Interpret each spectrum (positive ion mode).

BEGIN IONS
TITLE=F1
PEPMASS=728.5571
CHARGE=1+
81.075 51
107.086 41 C8H11+
137.134 38
146.988 47
184.074 841
185.075 52
245.225 36
263.239 47 C18H31O+
280.272 38
294.318 85 C20H40N+
295.321 38
306.276 52
307.296 43
308.284 41
337.273 999 C21H37O3+
338.278 134
339.289 640 C21H39O3+
340.296 65
361.275 64 C23H37O3+
362.287 50
390.276 70 C20H41NO4P+
392.294 163
393.288 52
585.517 37
587.532 58
588.543 44
589.554 92
590.567 33
END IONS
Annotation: Composition C41H79NO7P+; not identified further. Likely class: Glycerophospholipids. Elutes at 666 s.

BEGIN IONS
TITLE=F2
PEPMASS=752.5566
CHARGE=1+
95.088 100
146.984 237 C4H4O4P+
184.075 999
185.077 181
203.185 64
307.297 104
330.280 90 C22H36NO+
337.274 176 C21H37O3+
339.288 110
361.274 530 C23H37O3+
362.278 166
363.286 170
364.290 54
389.303 96
392.292 189 C20H43NO4P+
393.296 69
549.486 123
551.506 58 C35H67O4+
571.468 160
573.486 143
611.536 93
613.554 339
614.554 88 C40H72NO3+
615.577 51 C41H75O3+
695.464 199
696.468 92
697.474 171
748.621 69
END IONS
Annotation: Composition C43H79NO7P+; not identified further. Likely class: Glycerophospholipids. Elutes at 612 s.

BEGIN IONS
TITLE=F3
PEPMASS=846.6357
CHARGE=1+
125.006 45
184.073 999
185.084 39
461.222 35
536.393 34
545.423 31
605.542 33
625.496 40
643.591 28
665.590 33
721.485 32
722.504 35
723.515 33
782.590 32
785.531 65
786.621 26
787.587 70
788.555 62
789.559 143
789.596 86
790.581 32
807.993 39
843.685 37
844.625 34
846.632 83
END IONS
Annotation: Lipid: PC O-42:7 (C50H88NO7P, [M+H]+). Sum composition; the individual chains are not resolved. Elutes at 654 s.

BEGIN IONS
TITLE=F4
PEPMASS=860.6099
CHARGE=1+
115.040 20
119.086 20
184.074 999
184.125 23
185.081 182 C9H13O4+
250.256 30
262.253 463 C18H32N+
263.256 173
264.260 28
280.337 22
361.278 20
362.286 20
387.291 61 C25H39O3+
488.478 22
500.481 143
501.483 33
502.492 32
518.491 600
519.493 191
520.501 75
536.507 44 C34H66NO3+
797.543 27
842.608 120 C50H85NO7P+ (loss of H2O)
843.610 70
844.600 30
856.707 92
857.598 20
857.708 97
END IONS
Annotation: Level 3: PC 42:7 | C50H86NO8P | [M+H]+. Only the total of carbons and double bonds is known. Elutes at 593 s.

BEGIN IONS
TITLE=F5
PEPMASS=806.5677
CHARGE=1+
123.118 32
146.984 693 C4H4O4P+
164.994 74 C4H6O5P+
184.074 999
185.079 76
262.257 32
361.274 48 C23H37O3+
407.165 31
446.343 29
467.249 53
504.344 29
601.517 187
602.537 52
603.533 165
604.540 58
623.500 573
624.501 223
625.511 385
626.511 73
627.534 77
666.579 29
747.493 353
748.498 190 C42H71NO8P+ (loss of C4H10)
749.510 301 C43H74O8P+ (loss of C3H7N)
750.502 112
751.532 83 C43H76O8P+ (loss of C3H5N)
804.582 36
806.566 562 precursor
END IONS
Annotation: Ion C46H81NO8P+, likely [M+H]+ of C46H80NO8P; structure open. Likely class: Glycerophospholipids. Elutes at 655 s.

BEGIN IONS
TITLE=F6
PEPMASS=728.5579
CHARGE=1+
109.106 26
111.121 25
125.003 22
147.117 26
149.134 25
171.118 22
184.075 999
185.080 37
294.320 34
306.276 25
307.299 69 C21H39O+
308.293 34
337.272 584
338.278 111
339.290 407 C21H39O3+
340.289 132 C20H38NO3+
365.309 22
390.278 46
392.292 105 C20H43NO4P+
393.295 43
466.325 21
523.461 27
585.526 28
587.541 77 C39H71O3+
588.537 22
589.552 73
668.498 23
725.559 26
END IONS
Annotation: Composition C41H79NO7P+; not identified further. Likely class: Glycerophospholipids. Elutes at 637 s.

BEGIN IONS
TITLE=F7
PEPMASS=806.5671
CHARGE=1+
86.100 55
87.105 33
93.078 31
146.984 611 C4H4O4P+
164.993 68
184.074 999
185.075 81
264.271 49 C18H34N+
361.272 106 C23H37O3+
362.290 34
601.515 100
602.535 55
603.533 62
604.534 35
623.498 461
623.608 32
624.510 120 C37H71NO4P+
625.511 332
625.589 32
626.513 145
627.526 81
747.495 483 C43H72O8P+ (loss of C3H9N)
748.499 170
749.511 294 C43H74O8P+ (loss of C3H7N)
750.517 47 C42H73NO8P+ (loss of C4H8)
751.521 121
803.667 45
806.568 636 precursor
END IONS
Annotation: Ion C46H81NO8P+, likely [M+H]+ of C46H80NO8P; structure open. Likely class: Glycerophospholipids. Elutes at 662 s.

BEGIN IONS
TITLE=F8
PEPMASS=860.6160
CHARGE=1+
86.100 22
125.000 29
164.062 25
184.075 999
184.108 47
185.080 120
186.083 88
264.269 29
317.320 23
361.275 22
362.268 24
386.269 38
387.284 18
389.306 42 C25H41O3+
570.359 22
592.490 28
677.536 22
684.606 22
719.626 24
787.628 20
799.581 21
800.643 22
814.599 24
856.703 63
856.850 20
857.640 19
857.707 132
860.615 55 precursor
END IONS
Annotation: PC 42:7, C50H86NO8P, [M+H]+; phosphatidylcholine by its class-specific fragments. Only the total of carbons and double bonds is known. Elutes at 612 s.

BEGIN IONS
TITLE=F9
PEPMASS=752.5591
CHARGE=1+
91.057 57
133.103 93 C10H13+
146.983 95
164.009 183
184.075 999
185.074 59
203.178 143
294.319 105 C20H40N+
307.297 184
330.285 56
337.274 134 C21H37O3+
339.283 73
361.274 989 C23H37O3+
362.276 246
363.287 266
387.289 90 C25H39O3+
389.305 123 C25H41O3+
390.306 93
392.291 202
466.328 72 C23H49NO6P+
573.479 63
611.535 102
613.554 237
614.555 145 C40H72NO3+
697.473 113
707.505 78 C41H72O7P+ (loss of C2H7N)
709.516 71 C41H74O7P+ (loss of C2H5N)
750.532 56
END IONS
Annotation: Composition C43H79NO7P+; not identified further. Likely class: Glycerophospholipids. Elutes at 656 s.

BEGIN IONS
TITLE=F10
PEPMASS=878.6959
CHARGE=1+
184.073 999
185.085 40
185.138 50
286.001 24
321.045 27
506.483 31
511.363 29
518.500 24
625.522 26
693.511 24
806.595 34
808.587 22
815.581 25
817.604 27
818.594 32
820.622 43 C48H87NO7P+ (loss of C4H10)
875.460 22
875.646 64
876.682 139
878.693 213
END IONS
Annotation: ether phosphatidylcholine; PC O-44:5; C52H96NO7P; [M+H]+. Elutes at 647 s.

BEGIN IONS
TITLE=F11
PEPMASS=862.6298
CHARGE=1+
109.105 31
117.095 35
184.076 215
186.078 31
193.113 29
252.273 85
253.274 30
264.269 999 C18H34N+
265.274 172
266.283 43 C18H36N+
282.287 209
283.284 33
490.505 67
502.498 250 C34H64NO+
503.500 50
504.507 38
505.540 30
520.510 880 C34H66NO2+
520.590 31
521.509 365
522.504 147
669.416 33
682.554 46
683.562 50 C44H75O5+
760.611 33
844.613 249 C46H86NO12+ (loss of H2O)
845.622 170
846.618 42
END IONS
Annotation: [M+H]+ of C46H87NO13. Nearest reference: Hex2Cer 18:1;O2/16:0; the fit is partial. (dihexosylceramide). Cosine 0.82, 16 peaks. Elutes at 650 s.

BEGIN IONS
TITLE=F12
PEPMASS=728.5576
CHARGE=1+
95.089 25
109.105 28
121.106 21
146.985 24
184.074 999
185.078 49
265.254 36
307.298 45
308.298 26
337.273 378 C21H37O3+
338.275 70
339.289 520 C21H39O3+
340.292 109
363.290 52 C23H39O3+
364.291 25
390.276 54 C20H41NO4P+
391.282 24
392.290 71
393.292 28
542.492 100
543.489 37
585.521 22
587.539 37
589.553 82
666.480 118
667.487 55
725.559 39
726.555 27
END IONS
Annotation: Composition C41H79NO7P+; not identified further. Likely class: Glycerophospholipids. Elutes at 574 s.

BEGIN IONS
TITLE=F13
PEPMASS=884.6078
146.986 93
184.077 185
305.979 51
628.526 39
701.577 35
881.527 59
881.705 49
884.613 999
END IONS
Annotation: No annotation. Elutes at 651 s.

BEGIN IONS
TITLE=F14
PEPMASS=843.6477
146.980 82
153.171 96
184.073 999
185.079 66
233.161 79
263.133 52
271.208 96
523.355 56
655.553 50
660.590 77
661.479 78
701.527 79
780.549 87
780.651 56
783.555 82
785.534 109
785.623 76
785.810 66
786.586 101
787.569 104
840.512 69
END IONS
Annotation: No confident match or formula. Elutes at 639 s.

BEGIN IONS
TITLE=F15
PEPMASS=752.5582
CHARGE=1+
107.091 39
121.105 45
135.118 51 C10H15+
146.984 200 C4H4O4P+
184.075 999
185.078 140
203.180 45 C15H23+
269.228 77 C20H29+
294.317 74 C20H40N+
307.304 66
330.279 45 C22H36NO+
337.276 105 C21H37O3+
339.289 57 C21H39O3+
361.274 475 C23H37O3+
362.280 140
363.288 137
389.305 81 C25H41O3+
392.293 134 C20H43NO4P+
549.490 39
551.507 43 C35H67O4+
571.468 90
573.483 110
611.539 83
613.554 196
614.553 98 C40H72NO3+
695.465 59
697.495 108
750.540 48
END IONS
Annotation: Composition C43H79NO7P+; not identified further. Likely class: Glycerophospholipids. Elutes at 625 s.

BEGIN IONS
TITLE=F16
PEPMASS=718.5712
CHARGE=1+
123.116 17
133.086 23
151.152 20
157.102 17
165.093 22
169.048 17
171.114 25
184.074 999
185.077 86
186.082 39
194.115 22
234.739 20
247.244 26
255.151 18
266.259 20
280.299 20
282.271 15
313.263 15
338.278 20
339.292 75 C21H39O3+
359.261 24
360.254 15
378.278 42
575.499 121
576.500 77
577.516 96
578.515 77 C36H68NO4+
660.403 16
END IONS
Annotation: Lipid: PC O-32:1 (C40H80NO7P, [M+H]+). Elutes at 668 s.

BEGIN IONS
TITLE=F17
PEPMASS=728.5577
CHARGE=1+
91.054 16
95.087 23
105.074 18
121.102 19
123.118 28
135.118 36
146.984 22
155.017 20
161.134 47 C12H17+
180.051 17
184.074 999
265.249 24
294.312 29
305.280 20
307.300 32
308.296 29
337.273 527 C21H37O3+
338.277 95
339.290 249 C21H39O3+
340.293 44
390.274 33
392.290 136
393.291 48
542.489 16
585.503 18
587.535 35
589.556 68 C39H73O3+
668.493 19
END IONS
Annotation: Composition C41H79NO7P+; not identified further. Likely class: Glycerophospholipids. Elutes at 635 s.

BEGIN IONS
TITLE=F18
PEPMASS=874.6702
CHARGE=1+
184.075 999
184.111 55 C6H19NO3P+
185.082 87 C9H13O4+
283.993 51
601.515 77
677.486 55
687.621 92
749.538 53
759.560 57
806.545 58
815.570 79
817.617 368 C49H86O7P+ (loss of C3H7N)
818.595 106
874.679 188 precursor
END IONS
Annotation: ether phosphatidylcholine; PC O-44:7; C52H92NO7P; [M+H]+. Only the total of carbons and double bonds is known. Elutes at 640 s.

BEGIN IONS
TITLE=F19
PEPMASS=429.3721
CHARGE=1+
109.104 67
121.107 47
131.087 49 C10H11+
133.102 57 C10H13+
137.062 55 C8H9O2+
137.100 80
139.077 50 C8H11O2+
149.098 241 C10H13O+
161.130 44
163.113 260 C11H15O+
165.093 999 C10H13O2+
166.095 194
173.136 55
175.114 74 C12H15O+
176.085 56
177.092 300 C11H13O2+
177.129 43 C12H17O+
189.093 43 C12H13O2+
190.099 47
191.107 215 C12H15O2+
203.105 65
205.122 143 C13H17O2+
206.130 56
219.141 64 C14H19O2+
233.154 48 C15H21O2+
247.171 48 C16H23O2+
275.196 59
429.368 43
END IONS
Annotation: Composition C29H49O2+; not identified further. Likely class: Prenol lipids. Elutes at 662 s.
Possible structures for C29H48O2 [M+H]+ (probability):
  Cc1c(C)c2c(c(C)c1O)CCC(C)(C=CCC(C)CCCC(C)CCCC(C)C)O2, p=26%
  other, p=74%

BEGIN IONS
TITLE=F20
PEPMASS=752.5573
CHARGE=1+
146.984 223 C4H4O4P+
149.134 40 C11H17+
164.012 38
184.074 999
185.076 128
203.175 47
269.228 42 C20H29+
294.313 38
307.297 88
337.273 94 C21H37O3+
339.287 91
361.272 497
362.276 137
363.288 180
389.302 85
391.320 35
392.291 132 C20H43NO4P+
549.492 75 C35H65O4+
551.503 64
571.467 172
572.474 43
573.488 118
611.542 68 C41H71O3+
613.553 272
614.556 121
695.458 160
696.472 46
697.476 96
END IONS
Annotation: Composition C43H79NO7P+; not identified further. Likely class: Glycerophospholipids. Elutes at 610 s.

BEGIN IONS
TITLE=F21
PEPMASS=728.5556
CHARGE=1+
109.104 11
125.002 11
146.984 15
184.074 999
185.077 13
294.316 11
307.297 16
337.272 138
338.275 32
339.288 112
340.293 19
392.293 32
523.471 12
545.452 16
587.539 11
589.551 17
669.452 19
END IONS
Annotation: Composition C41H79NO7P+; not identified further. Likely class: Glycerophospholipids. Elutes at 605 s.

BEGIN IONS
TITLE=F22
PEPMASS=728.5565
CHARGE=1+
121.105 54
125.066 38
163.146 46
165.162 42
184.073 999
185.076 73
265.252 56 C18H33O+
294.314 58
307.300 93 C21H39O+
308.292 49
337.274 734 C21H37O3+
338.273 107 C20H36NO3+
339.287 604
340.296 123
361.277 33
362.271 41 C22H36NO3+
363.286 34
364.258 47
365.307 56 C23H41O3+
390.281 69
392.288 125
393.286 65
466.335 38
523.505 32
587.537 53
589.555 50
669.482 46
726.518 38
END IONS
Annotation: Composition C41H79NO7P+; not identified further. Likely class: Glycerophospholipids. Elutes at 668 s.

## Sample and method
Source: Homo sapiens
Instrument: maXis
Study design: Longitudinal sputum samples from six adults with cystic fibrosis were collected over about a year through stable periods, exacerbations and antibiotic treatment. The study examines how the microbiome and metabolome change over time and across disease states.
Material: sputum
Method: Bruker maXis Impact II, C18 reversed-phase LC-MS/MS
Extract: ethyl acetate and methanol
Clinical group: cystic fibrosis
Study: Longitudinal CF Sputum Samples
